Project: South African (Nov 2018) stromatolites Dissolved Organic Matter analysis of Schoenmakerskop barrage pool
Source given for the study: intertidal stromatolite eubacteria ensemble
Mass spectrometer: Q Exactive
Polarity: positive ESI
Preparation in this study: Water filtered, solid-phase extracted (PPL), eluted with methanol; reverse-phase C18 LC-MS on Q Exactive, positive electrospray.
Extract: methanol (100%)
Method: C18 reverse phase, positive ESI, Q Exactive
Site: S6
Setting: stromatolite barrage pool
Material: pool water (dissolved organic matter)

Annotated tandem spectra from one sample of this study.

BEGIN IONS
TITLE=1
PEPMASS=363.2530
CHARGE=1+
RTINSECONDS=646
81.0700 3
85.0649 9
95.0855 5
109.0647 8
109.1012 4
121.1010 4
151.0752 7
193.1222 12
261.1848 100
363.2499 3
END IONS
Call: The ion is C22H35O4+.
Peak assignments: m/z 85.0649 C5H9O+ | m/z 95.0855 C7H11+ | m/z 109.0647 C7H9O+ | m/z 151.0752 C9H11O2+ | m/z 193.1222 C12H17O2+ | m/z 261.1848 C17H25O2+ | m/z 363.2499 C22H35O4+ (precursor)

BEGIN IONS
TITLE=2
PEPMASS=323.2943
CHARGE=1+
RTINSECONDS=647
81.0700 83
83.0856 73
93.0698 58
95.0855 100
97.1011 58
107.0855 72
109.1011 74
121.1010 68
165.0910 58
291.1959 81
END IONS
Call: The ion is C21H39O2+.
Peak assignments: m/z 81.0700 C6H9+ | m/z 83.0856 C6H11+ | m/z 93.0698 C7H9+ | m/z 95.0855 C7H11+ | m/z 97.1011 C7H13+ | m/z 107.0855 C8H11+ | m/z 109.1011 C8H13+

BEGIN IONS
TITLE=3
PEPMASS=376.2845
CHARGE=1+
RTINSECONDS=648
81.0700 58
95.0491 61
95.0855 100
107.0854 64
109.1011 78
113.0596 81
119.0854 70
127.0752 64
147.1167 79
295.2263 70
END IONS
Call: Likely formula C23H34O3 ([M+NH4]+, ion C23H38NO3+).
Peak assignments: m/z 81.0700 C6H9+ | m/z 95.0491 C6H7O+ | m/z 95.0855 C7H11+ | m/z 107.0854 C8H11+ | m/z 109.1011 C8H13+ | m/z 113.0596 C6H9O2+ | m/z 119.0854 C9H11+ | m/z 127.0752 C7H11O2+ | m/z 147.1167 C11H15+ | m/z 295.2263 C18H31O3+

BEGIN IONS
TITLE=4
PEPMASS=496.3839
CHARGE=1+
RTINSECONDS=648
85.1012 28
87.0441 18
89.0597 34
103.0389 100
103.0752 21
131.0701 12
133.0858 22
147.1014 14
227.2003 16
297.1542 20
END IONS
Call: Likely formula C25H50O8 ([M+NH4]+, ion C25H54NO8+). Class: Carboxylic acids and derivatives.
Chance of each structure for C25H50O8 [M+NH4]+: CCCCCCCCCCCCCOCCOCCOCCOCCOCCOCC(=O)O (28%) | other (72%)
Peak assignments: m/z 85.1012 C6H13+ | m/z 87.0441 C4H7O2+ | m/z 89.0597 C4H9O2+ | m/z 103.0389 C4H7O3+ | m/z 103.0752 C5H11O2+ | m/z 131.0701 C6H11O3+ | m/z 147.1014 C7H15O3+ | m/z 227.2003 C14H27O2+ | m/z 297.1542 C12H25O8+

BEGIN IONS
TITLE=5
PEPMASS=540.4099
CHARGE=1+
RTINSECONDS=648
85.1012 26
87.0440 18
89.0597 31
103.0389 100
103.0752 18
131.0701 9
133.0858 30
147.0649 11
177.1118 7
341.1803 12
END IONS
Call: Likely formula C27H54O9 ([M+NH4]+, ion C27H58NO9+). Class: Carboxylic acids and derivatives.
Chance of each structure for C27H54O9 [M+NH4]+: CCCCCCCCCCCCCOCCOCCOCCOCCOCCOCCOCC(=O)O (13%) | other (87%)
Peak assignments: m/z 85.1012 C6H13+ | m/z 87.0440 C4H7O2+ | m/z 89.0597 C4H9O2+ | m/z 103.0389 C4H7O3+ | m/z 103.0752 C5H11O2+ | m/z 131.0701 C6H11O3+ | m/z 147.0649 C6H11O4+ | m/z 177.1118 C8H17O4+ | m/z 341.1803 C14H29O9+

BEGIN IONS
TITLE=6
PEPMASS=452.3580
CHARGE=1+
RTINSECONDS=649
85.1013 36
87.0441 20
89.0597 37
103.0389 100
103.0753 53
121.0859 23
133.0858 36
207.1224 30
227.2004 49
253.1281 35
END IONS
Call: Likely formula C23H46O7 ([M+NH4]+, ion C23H50NO7+).
Chance of each structure for C23H46O7 [M+NH4]+: CCCCCCCCCCCCCOC(=O)COCCOCCOCCOCCO (42%) | CCCCCCCCCCCCCOCCOCCOCCOCCOCC(=O)O (5%) | other (53%)
Peak assignments: m/z 85.1013 C6H13+ | m/z 87.0441 C4H7O2+ | m/z 89.0597 C4H9O2+ | m/z 103.0389 C4H7O3+ | m/z 103.0753 C5H11O2+ | m/z 207.1224 C9H19O5+ | m/z 227.2004 C14H27O2+ | m/z 253.1281 C10H21O7+

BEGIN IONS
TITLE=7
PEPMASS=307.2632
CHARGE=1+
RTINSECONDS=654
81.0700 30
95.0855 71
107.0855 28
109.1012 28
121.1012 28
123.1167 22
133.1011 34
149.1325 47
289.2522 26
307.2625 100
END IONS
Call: Likely formula C20H34O2 ([M+H]+, ion C20H35O2+).
Peak assignments: m/z 81.0700 C6H9+ | m/z 95.0855 C7H11+ | m/z 107.0855 C8H11+ | m/z 109.1012 C8H13+ | m/z 123.1167 C9H15+ | m/z 149.1325 C11H17+ | m/z 289.2522 C20H33O+ | m/z 307.2625 C20H35O2+ (precursor)

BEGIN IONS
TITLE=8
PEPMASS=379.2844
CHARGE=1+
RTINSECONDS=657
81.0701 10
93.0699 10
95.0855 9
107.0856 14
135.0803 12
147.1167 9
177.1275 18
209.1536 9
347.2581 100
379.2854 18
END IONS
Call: The ion is C23H39O4+.
Peak assignments: m/z 81.0701 C6H9+ | m/z 93.0699 C7H9+ | m/z 95.0855 C7H11+ | m/z 107.0856 C8H11+ | m/z 147.1167 C11H15+ | m/z 177.1275 C12H17O+ | m/z 209.1536 C13H21O2+ | m/z 347.2581 C22H35O3+ | m/z 379.2854 C23H39O4+ (precursor)

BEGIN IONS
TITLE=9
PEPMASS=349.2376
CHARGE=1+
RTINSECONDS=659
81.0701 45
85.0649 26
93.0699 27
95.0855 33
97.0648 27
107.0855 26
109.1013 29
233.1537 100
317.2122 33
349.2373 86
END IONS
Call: The ion is C21H33O4+.
Peak assignments: m/z 81.0701 C6H9+ | m/z 85.0649 C5H9O+ | m/z 93.0699 C7H9+ | m/z 95.0855 C7H11+ | m/z 97.0648 C6H9O+ | m/z 107.0855 C8H11+ | m/z 109.1013 C8H13+ | m/z 233.1537 C15H21O2+ | m/z 349.2373 C21H33O4+ (precursor)

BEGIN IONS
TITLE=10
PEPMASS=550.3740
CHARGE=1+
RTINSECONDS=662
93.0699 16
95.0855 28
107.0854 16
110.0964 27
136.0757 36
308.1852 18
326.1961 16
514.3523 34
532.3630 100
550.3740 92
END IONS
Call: Best ion formula, uncertain: C31H52NO7+.
Peak assignments: m/z 93.0699 C7H9+ | m/z 95.0855 C7H11+ | m/z 107.0854 C8H11+ | m/z 110.0964 C7H12N+ | m/z 136.0757 C8H10NO+ | m/z 308.1852 C17H26NO4+ | m/z 326.1961 C17H28NO5+ | m/z 514.3523 C31H48NO5+ | m/z 532.3630 C31H50NO6+ | m/z 550.3740 C31H52NO7+ (precursor)

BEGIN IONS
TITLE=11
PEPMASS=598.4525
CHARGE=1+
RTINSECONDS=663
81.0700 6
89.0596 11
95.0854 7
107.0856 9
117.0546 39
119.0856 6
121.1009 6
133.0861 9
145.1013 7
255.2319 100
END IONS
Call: Likely formula C30H60O10 ([M+NH4]+, ion C30H64NO10+).
Chance of each structure for C30H60O10 [M+NH4]+: CCCCCCCCCCCCCC(=O)OCCOCCOCCOCCOCCOCCOCCOCCO (27%) | other (73%)
Peak assignments: m/z 81.0700 C6H9+ | m/z 89.0596 C4H9O2+ | m/z 95.0854 C7H11+ | m/z 107.0856 C8H11+ | m/z 117.0546 C5H9O3+ | m/z 119.0856 C9H11+ | m/z 145.1013 C11H13+ | m/z 255.2319 C16H31O2+

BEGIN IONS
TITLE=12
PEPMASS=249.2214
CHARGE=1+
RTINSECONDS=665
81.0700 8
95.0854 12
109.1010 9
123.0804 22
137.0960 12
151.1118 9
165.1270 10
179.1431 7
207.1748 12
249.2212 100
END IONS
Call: Likely formula C17H28O ([M+H]+, ion C17H29O+).
Peak assignments: m/z 81.0700 C6H9+ | m/z 95.0854 C7H11+ | m/z 109.1010 C8H13+ | m/z 137.0960 C9H13O+ | m/z 151.1118 C10H15O+ | m/z 165.1270 C11H17O+ | m/z 179.1431 C12H19O+ | m/z 207.1748 C14H23O+ | m/z 249.2212 C17H29O+ (precursor)

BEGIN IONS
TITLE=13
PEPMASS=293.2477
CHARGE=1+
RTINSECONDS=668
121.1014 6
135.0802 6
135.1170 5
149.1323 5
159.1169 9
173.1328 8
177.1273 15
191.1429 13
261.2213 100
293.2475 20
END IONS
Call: The ion is C19H33O2+.
Peak assignments: m/z 135.1170 C10H15+ | m/z 149.1323 C11H17+ | m/z 159.1169 C12H15+ | m/z 177.1273 C12H17O+ | m/z 191.1429 C13H19O+ | m/z 261.2213 C18H29O+ | m/z 293.2475 C19H33O2+ (precursor)

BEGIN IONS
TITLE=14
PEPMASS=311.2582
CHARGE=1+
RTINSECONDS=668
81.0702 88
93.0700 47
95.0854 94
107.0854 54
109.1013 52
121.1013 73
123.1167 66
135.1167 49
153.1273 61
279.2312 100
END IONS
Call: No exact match. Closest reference: FA 16:1 methyl ester ([M+H]+ 269.2475), shifted by +42.0106 (+C2H2O). That gives C19H34O3 ([M+H]+). Treat the relationship as a lead only.
Peak assignments: m/z 81.0702 C6H9+ | m/z 93.0700 C7H9+ | m/z 95.0854 C7H11+ | m/z 107.0854 C8H11+ | m/z 109.1013 C8H13+ | m/z 123.1167 C9H15+ | m/z 135.1167 C10H15+ | m/z 153.1273 C10H17O+ | m/z 279.2312 C18H31O2+

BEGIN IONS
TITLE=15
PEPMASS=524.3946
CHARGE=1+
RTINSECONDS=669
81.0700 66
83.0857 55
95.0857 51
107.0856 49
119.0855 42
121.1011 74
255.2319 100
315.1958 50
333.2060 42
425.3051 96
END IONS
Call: Likely formula C30H50O6 ([M+NH4]+, ion C30H54NO6+).
Peak assignments: m/z 81.0700 C6H9+ | m/z 83.0857 C6H11+ | m/z 95.0857 C7H11+ | m/z 107.0856 C8H11+ | m/z 119.0855 C9H11+ | m/z 255.2319 C16H31O2+ | m/z 425.3051 C28H41O3+

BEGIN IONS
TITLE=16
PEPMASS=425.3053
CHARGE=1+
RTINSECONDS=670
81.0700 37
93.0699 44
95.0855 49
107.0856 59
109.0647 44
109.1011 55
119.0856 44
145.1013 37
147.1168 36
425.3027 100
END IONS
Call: The ion is C28H41O3+.
Peak assignments: m/z 81.0700 C6H9+ | m/z 93.0699 C7H9+ | m/z 95.0855 C7H11+ | m/z 107.0856 C8H11+ | m/z 109.0647 C7H9O+ | m/z 109.1011 C8H13+ | m/z 119.0856 C9H11+ | m/z 145.1013 C11H13+ | m/z 147.1168 C11H15+ | m/z 425.3027 C28H41O3+ (precursor)

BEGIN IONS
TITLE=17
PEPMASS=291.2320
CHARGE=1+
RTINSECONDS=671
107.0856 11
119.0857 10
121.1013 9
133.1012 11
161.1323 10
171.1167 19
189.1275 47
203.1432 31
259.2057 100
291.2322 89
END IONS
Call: The ion is C19H31O2+.
Peak assignments: m/z 107.0856 C8H11+ | m/z 119.0857 C9H11+ | m/z 161.1323 C12H17+ | m/z 189.1275 C13H17O+ | m/z 203.1432 C14H19O+ | m/z 259.2057 C18H27O+ | m/z 291.2322 C19H31O2+ (precursor)

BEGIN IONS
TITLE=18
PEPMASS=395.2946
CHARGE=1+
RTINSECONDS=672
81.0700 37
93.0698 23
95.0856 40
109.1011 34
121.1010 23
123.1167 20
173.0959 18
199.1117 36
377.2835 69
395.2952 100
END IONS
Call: The ion is C27H39O2+. Class: Steroids and steroid derivatives.
Chance of each structure for C27H42O4 [M+H-2H2O]+: 3beta,5alpha,9alpha-trihydroxycholesta-7,14-dien-6-one, CC(C)CCCC(C)C1CC=C2C3=CC(=O)C4(O)CC(O)CCC4(C)C3(O)CCC21C (12%) | CC(C)CCCC(C)C1CCC2(O)C3=CC(=O)C4(O)CC(O)CCC4(C)C3=CCC12C (in silico) (5%) | other (83%)
Peak assignments: m/z 81.0700 C6H9+ | m/z 93.0698 C7H9+ | m/z 95.0856 C7H11+ | m/z 109.1011 C8H13+ | m/z 123.1167 C9H15+ | m/z 173.0959 C12H13O+ | m/z 199.1117 C14H15O+ | m/z 377.2835 C27H37O+ | m/z 395.2952 C27H39O2+ (precursor)

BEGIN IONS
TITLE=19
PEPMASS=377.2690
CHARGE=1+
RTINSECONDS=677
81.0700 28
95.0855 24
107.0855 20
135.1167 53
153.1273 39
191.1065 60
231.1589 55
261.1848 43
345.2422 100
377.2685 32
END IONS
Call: The ion is C23H37O4+.
Peak assignments: m/z 81.0700 C6H9+ | m/z 95.0855 C7H11+ | m/z 107.0855 C8H11+ | m/z 135.1167 C10H15+ | m/z 153.1273 C10H17O+ | m/z 191.1065 C12H15O2+ | m/z 231.1589 C12H23O4+ | m/z 261.1848 C17H25O2+ | m/z 345.2422 C22H33O3+ | m/z 377.2685 C23H37O4+ (precursor)

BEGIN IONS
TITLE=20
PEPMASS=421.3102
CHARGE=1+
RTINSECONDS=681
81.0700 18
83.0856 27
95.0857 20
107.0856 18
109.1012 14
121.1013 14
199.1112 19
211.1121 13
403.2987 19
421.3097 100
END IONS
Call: The ion is C29H41O2+.
Peak assignments: m/z 81.0700 C6H9+ | m/z 83.0856 C6H11+ | m/z 95.0857 C7H11+ | m/z 107.0856 C8H11+ | m/z 109.1012 C8H13+ | m/z 199.1112 C14H15O+ | m/z 211.1121 C15H15O+ | m/z 403.2987 C29H39O+ | m/z 421.3097 C29H41O2+ (precursor)
